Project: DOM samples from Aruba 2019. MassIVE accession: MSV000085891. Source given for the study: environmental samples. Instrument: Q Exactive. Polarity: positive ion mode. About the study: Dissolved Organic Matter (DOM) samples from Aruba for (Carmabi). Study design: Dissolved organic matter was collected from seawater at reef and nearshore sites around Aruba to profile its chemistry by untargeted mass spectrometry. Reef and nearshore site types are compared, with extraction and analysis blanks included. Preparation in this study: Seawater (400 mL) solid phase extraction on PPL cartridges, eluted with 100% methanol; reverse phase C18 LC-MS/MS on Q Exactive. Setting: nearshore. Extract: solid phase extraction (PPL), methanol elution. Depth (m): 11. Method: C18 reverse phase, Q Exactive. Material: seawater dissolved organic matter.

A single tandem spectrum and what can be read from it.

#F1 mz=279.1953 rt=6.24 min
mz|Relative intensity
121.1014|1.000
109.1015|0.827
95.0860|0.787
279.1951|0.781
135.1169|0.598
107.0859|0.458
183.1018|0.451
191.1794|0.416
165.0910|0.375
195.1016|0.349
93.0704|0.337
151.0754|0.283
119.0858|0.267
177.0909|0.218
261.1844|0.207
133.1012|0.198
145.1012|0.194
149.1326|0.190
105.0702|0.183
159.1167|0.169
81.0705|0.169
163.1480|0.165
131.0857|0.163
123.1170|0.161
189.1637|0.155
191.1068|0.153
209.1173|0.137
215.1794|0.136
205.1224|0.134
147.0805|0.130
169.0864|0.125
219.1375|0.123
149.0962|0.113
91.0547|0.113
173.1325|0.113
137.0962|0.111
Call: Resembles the [M+H-H2O]+ spectrum of FA 18:3;O (m/z 277.2162); the precursor differs by +O -CH2. Ion formula C17H27O3+. The link is tentative.
Fragment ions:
  81.0705 C6H9+
  91.0547 C7H7+
  93.0704 C7H9+
  95.0860 C7H11+
  105.0702 C8H9+
  107.0859 C8H11+
  109.1015 C8H13+
  119.0858 C9H11+
  121.1014 C9H13+
  123.1170 C9H15+
  131.0857 C10H11+
  133.1012 C10H13+
  135.1169 C10H15+
  137.0962 C9H13O+
  145.1012 C11H13+
  147.0805 C10H11O+
  149.0962 C10H13O+
  149.1326 C11H17+
  151.0754 C9H11O2+
  159.1167 C12H15+
  163.1480 C12H19+
  165.0910 C10H13O2+
  169.0864 C9H13O3+
  183.1018 C10H15O3+ (loss of C7H12)
  191.1068 C12H15O2+ (loss of C5H12O)
  195.1016 C11H15O3+ (loss of C6H12)
  209.1173 C12H17O3+ (loss of C5H10)
  261.1844 C17H25O2+ (loss of H2O)
  279.1951 C17H27O3+ (precursor)
